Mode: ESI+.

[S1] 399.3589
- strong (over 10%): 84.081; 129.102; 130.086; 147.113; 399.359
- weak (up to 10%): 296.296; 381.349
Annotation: Neutral formula C23H46N2O3 ([M+H]+); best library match Lys-C17:0, SMILES CCCCCCCCCCCCCCCCC(=O)NC(CCCCN)C(=O)O. Chain isomers are possible. Retention 5.2 min.
Peak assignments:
- m/z 399.359 C23H47N2O3+ precursor
- m/z 381.349 C23H45N2O2+
- m/z 296.296 C19H38NO+
- m/z 147.113 C6H15N2O2+
- m/z 130.086 C6H12NO2+
- m/z 129.102 C6H13N2O+
- m/z 84.081 C5H10N+

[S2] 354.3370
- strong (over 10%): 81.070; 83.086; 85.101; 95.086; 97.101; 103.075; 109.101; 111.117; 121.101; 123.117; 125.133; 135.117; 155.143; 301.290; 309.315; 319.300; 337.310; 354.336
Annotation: Composition C22H44NO2+; not identified further. Retention 5.7 min.
Peak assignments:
- m/z 354.336 C22H44NO2+ precursor
- m/z 337.310 C22H41O2+
- m/z 319.300 C22H39O+
- m/z 309.315 C21H41O+
- m/z 301.290 C22H37+
- m/z 155.143 C10H19O+
- m/z 135.117 C10H15+
- m/z 125.133 C9H17+
- m/z 123.117 C9H15+
- m/z 121.101 C9H13+
- m/z 111.117 C8H15+
- m/z 109.101 C8H13+
- m/z 103.075 C5H11O2+
- m/z 97.101 C7H13+
- m/z 95.086 C7H11+
- m/z 85.101 C6H13+
- m/z 83.086 C6H11+
- m/z 81.070 C6H9+

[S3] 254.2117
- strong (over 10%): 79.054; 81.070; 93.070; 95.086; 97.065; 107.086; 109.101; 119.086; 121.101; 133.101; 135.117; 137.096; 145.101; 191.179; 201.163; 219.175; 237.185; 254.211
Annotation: Composition C15H28NO2+; not identified further. Retention 6.0 min.
Peak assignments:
- m/z 254.211 C15H28NO2+ precursor
- m/z 237.185 C15H25O2+
- m/z 219.175 C15H23O+
- m/z 201.163 C15H21+
- m/z 191.179 C14H23+
- m/z 137.096 C9H13O+
- m/z 135.117 C10H15+
- m/z 133.101 C10H13+
- m/z 121.101 C9H13+
- m/z 119.086 C9H11+
- m/z 109.101 C8H13+
- m/z 107.086 C8H11+
- m/z 97.065 C6H9O+
- m/z 95.086 C7H11+
- m/z 93.070 C7H9+
- m/z 81.070 C6H9+
- m/z 79.054 C6H7+

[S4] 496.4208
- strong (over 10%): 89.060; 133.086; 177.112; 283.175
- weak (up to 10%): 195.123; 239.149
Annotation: Likely formula C26H54O7 ([M+NH4]+, ion C26H58NO7+). Retention 5.7 min.
Ranked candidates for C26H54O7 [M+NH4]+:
- 3,6,9,12,15,18-Hexaoxadotriacontan-1-ol, CCCCCCCCCCCCCCOCCOCCOCCOCCOCCOCCO: 30%
- CCCCCCCCCCCCC(C)OCCOCCOCCOCCOCCOCCO (in silico): 7%
- not listed: 63%
Peak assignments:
- m/z 283.175 C12H27O7+
- m/z 195.123 C8H19O5+

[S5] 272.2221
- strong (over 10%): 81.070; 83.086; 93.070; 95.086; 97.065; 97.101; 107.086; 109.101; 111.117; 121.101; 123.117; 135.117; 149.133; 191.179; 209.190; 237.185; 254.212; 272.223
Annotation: Composition C15H30NO3+; not identified further. Retention 6.0 min.
Peak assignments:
- m/z 272.223 C15H30NO3+ precursor
- m/z 254.212 C15H28NO2+
- m/z 237.185 C15H25O2+
- m/z 209.190 C14H25O+
- m/z 191.179 C14H23+
- m/z 149.133 C11H17+
- m/z 135.117 C10H15+
- m/z 123.117 C9H15+
- m/z 121.101 C9H13+
- m/z 111.117 C8H15+
- m/z 109.101 C8H13+
- m/z 107.086 C8H11+
- m/z 97.101 C7H13+
- m/z 97.065 C6H9O+
- m/z 95.086 C7H11+
- m/z 93.070 C7H9+
- m/z 83.086 C6H11+
- m/z 81.070 C6H9+

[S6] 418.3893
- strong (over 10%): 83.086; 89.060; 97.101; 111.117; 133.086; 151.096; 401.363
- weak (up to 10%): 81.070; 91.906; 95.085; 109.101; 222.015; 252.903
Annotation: Likely formula C24H48O4 ([M+NH4]+, ion C24H52NO4+). Retention 6.0 min.
Ranked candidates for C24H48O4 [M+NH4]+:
- 2-[2-[2-[(Z)-octadec-9-enoxy]ethoxy]ethoxy]ethanol, CCCCCCCCC=CCCCCCCCCOCCOCCOCCO: 44%
- not listed: 56%
Peak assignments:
- m/z 401.363 C24H49O4+
- m/z 151.096 C6H15O4+
- m/z 111.117 C8H15+
- m/z 109.101 C8H13+
- m/z 97.101 C7H13+
- m/z 95.085 C7H11+
- m/z 83.086 C6H11+
- m/z 81.070 C6H9+

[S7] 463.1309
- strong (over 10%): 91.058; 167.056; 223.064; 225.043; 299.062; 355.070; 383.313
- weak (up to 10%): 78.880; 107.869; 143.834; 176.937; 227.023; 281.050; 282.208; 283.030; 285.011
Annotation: Composition C23H22F3N2O3S+; not identified further. Retention 5.6 min.
Peak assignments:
- m/z 299.062 C16H9F2N2O2+
- m/z 91.058 C4H11S+

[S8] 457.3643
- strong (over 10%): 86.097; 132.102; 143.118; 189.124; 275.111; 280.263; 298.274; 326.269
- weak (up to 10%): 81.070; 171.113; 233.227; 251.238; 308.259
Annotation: Likely formula C25H48N2O5 ([M+H]+, ion C25H49N2O5+). Likely class: Carboxylic acids and derivatives. Retention 5.5 min.
Peak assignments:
- m/z 326.269 C19H36NO3+
- m/z 308.259 C19H34NO2+
- m/z 298.274 C18H36NO2+
- m/z 280.263 C18H34NO+
- m/z 233.227 C17H29+
- m/z 189.124 C8H17N2O3+
- m/z 171.113 C8H15N2O2+
- m/z 143.118 C7H15N2O+
- m/z 132.102 C6H14NO2+
- m/z 86.097 C5H12N+

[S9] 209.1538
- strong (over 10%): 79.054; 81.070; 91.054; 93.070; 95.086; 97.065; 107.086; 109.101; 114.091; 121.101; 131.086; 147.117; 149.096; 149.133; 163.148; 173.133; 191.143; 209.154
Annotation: Composition C13H21O2+; not identified further. Retention 5.8 min.
Peak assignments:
- m/z 209.154 C13H21O2+ precursor
- m/z 191.143 C13H19O+
- m/z 173.133 C13H17+
- m/z 163.148 C12H19+
- m/z 149.133 C11H17+
- m/z 149.096 C10H13O+
- m/z 147.117 C11H15+
- m/z 131.086 C10H11+
- m/z 121.101 C9H13+
- m/z 109.101 C8H13+
- m/z 107.086 C8H11+
- m/z 97.065 C6H9O+
- m/z 95.086 C7H11+
- m/z 93.070 C7H9+
- m/z 91.054 C7H7+
- m/z 81.070 C6H9+
- m/z 79.054 C6H7+

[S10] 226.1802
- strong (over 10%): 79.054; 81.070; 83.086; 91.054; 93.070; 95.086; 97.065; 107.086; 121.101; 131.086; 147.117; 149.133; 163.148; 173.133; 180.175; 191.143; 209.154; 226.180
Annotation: Composition C13H24NO2+; not identified further. Retention 5.7 min.
Peak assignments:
- m/z 226.180 C13H24NO2+ precursor
- m/z 209.154 C13H21O2+
- m/z 191.143 C13H19O+
- m/z 180.175 C12H22N+
- m/z 173.133 C13H17+
- m/z 163.148 C12H19+
- m/z 149.133 C11H17+
- m/z 147.117 C11H15+
- m/z 131.086 C10H11+
- m/z 121.101 C9H13+
- m/z 107.086 C8H11+
- m/z 97.065 C6H9O+
- m/z 95.086 C7H11+
- m/z 93.070 C7H9+
- m/z 91.054 C7H7+
- m/z 83.086 C6H11+
- m/z 81.070 C6H9+
- m/z 79.054 C6H7+

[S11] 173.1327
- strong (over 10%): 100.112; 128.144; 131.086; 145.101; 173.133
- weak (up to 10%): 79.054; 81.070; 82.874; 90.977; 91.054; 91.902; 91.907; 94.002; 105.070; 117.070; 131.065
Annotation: Composition C13H17+; not identified further. Retention 5.8 min.
Peak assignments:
- m/z 173.133 C13H17+ precursor
- m/z 145.101 C11H13+
- m/z 131.086 C10H11+
- m/z 117.070 C9H9+
- m/z 105.070 C8H9+
- m/z 91.054 C7H7+
- m/z 81.070 C6H9+
- m/z 79.054 C6H7+

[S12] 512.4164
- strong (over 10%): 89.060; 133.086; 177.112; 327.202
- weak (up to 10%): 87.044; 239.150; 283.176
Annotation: Likely formula C26H54O8 ([M+NH4]+, ion C26H58NO8+). Retention 5.4 min.
Ranked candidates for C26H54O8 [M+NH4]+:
- Dodecylheptaglycol, CCCCCCCCCCCCOCCOCCOCCOCCOCCOCCOCCO: 30%
- CCCCCCCCCCC(C)OCCOCCOCCOCCOCCOCCOCCO (in silico): 5%
- not listed: 65%
Peak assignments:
- m/z 327.202 C14H31O8+
- m/z 283.176 C12H27O7+
- m/z 239.150 C10H23O6+
- m/z 177.112 C8H17O4+
- m/z 133.086 C6H13O3+
- m/z 89.060 C4H9O2+

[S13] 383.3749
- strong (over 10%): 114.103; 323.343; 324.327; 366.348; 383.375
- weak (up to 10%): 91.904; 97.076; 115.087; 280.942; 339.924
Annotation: Likely formula C22H46N4O ([M+H]+, ion C22H47N4O+). Retention 5.4 min.
Ranked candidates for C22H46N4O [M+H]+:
- CCCCCCCCCCCCCCCCC(=O)NCCCCNC(=N)N (in silico): 15%
- not listed: 85%
Peak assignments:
- m/z 383.375 C22H47N4O+ precursor
- m/z 366.348 C22H44N3O+
- m/z 324.327 C21H42NO+
- m/z 323.343 C21H43N2+
- m/z 115.087 C5H11N2O+
- m/z 114.103 C5H12N3+
- m/z 97.076 C5H9N2+

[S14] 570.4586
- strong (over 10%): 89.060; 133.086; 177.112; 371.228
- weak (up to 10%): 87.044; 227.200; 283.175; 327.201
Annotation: Likely formula C29H60O9 ([M+NH4]+, ion C29H64NO9+). Retention 5.5 min.
Ranked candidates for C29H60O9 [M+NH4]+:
- CCCCCCCCCCCC(C)OCCOCCOCCOCCOCCOCCOCCOCCO: 26%
- CCCCCCCCCCCCCOCCOCCOCCOCCOCCOCCOCCOCCO: 14%
- CCCCCCCCCCC(CC)OCCOCCOCCOCCOCCOCCOCCOCCO (in silico): 4%
- CCCCCCC(CCCCCC)OCCOCCOCCOCCOCCOCCOCCOCCO (in silico): 3%
- not listed: 53%
Peak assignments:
- m/z 371.228 C16H35O9+
- m/z 283.175 C12H27O7+
- m/z 177.112 C8H17O4+
- m/z 133.086 C6H13O3+
- m/z 89.060 C4H9O2+
- m/z 87.044 C4H7O2+

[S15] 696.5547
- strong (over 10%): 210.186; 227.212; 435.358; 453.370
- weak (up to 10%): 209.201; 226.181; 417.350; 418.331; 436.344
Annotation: Unassigned. Retention 5.1 min.

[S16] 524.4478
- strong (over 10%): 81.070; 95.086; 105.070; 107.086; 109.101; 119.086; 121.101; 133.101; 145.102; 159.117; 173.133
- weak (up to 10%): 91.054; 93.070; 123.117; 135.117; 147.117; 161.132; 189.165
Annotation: Tentative composition C35H58NO2+. Retention 6.3 min.
Peak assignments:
- m/z 189.165 C14H21+
- m/z 173.133 C13H17+
- m/z 161.132 C12H17+
- m/z 159.117 C12H15+
- m/z 147.117 C11H15+
- m/z 145.102 C11H13+
- m/z 135.117 C10H15+
- m/z 133.101 C10H13+
- m/z 123.117 C9H15+
- m/z 121.101 C9H13+
- m/z 119.086 C9H11+
- m/z 109.101 C8H13+
- m/z 107.086 C8H11+
- m/z 105.070 C8H9+
- m/z 95.086 C7H11+
- m/z 93.070 C7H9+
- m/z 91.054 C7H7+
- m/z 81.070 C6H9+

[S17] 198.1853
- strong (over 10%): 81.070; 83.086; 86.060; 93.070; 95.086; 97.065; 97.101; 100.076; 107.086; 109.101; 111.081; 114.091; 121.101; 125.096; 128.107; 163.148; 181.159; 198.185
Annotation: Level 3: related to the [M+H-H2O]+ ion of 3-hydroxylauric acid, CCCCCCCCCC(O)CC(=O)O, with +HN -O (-0.9840 Da). That gives C12H24NO+. Suggests O replaced by NH (such as acid to amide). Retention 5.8 min.
Peak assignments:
- m/z 198.185 C12H24NO+ precursor
- m/z 181.159 C12H21O+
- m/z 163.148 C12H19+
- m/z 128.107 C7H14NO+
- m/z 125.096 C8H13O+
- m/z 121.101 C9H13+
- m/z 114.091 C6H12NO+
- m/z 111.081 C7H11O+
- m/z 109.101 C8H13+
- m/z 107.086 C8H11+
- m/z 100.076 C5H10NO+
- m/z 97.101 C7H13+
- m/z 97.065 C6H9O+
- m/z 95.086 C7H11+
- m/z 93.070 C7H9+
- m/z 86.060 C4H8NO+
- m/z 83.086 C6H11+
- m/z 81.070 C6H9+

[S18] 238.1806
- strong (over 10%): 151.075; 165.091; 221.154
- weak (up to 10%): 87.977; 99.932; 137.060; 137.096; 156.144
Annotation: Composition C14H24NO2+; not identified further. Retention 5.1 min.
Peak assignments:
- m/z 221.154 C14H21O2+
- m/z 165.091 C10H13O2+
- m/z 151.075 C9H11O2+
- m/z 137.096 C9H13O+
- m/z 137.060 C8H9O2+

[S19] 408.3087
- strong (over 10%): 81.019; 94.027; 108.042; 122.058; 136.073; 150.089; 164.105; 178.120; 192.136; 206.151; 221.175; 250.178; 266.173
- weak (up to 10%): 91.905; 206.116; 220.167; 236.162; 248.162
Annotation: Not annotated. Retention 5.8 min.

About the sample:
Source: Bacillus subtilis
MS platform: Q Exactive
Project: Bacillus-Fungus interaction IV
Keywords: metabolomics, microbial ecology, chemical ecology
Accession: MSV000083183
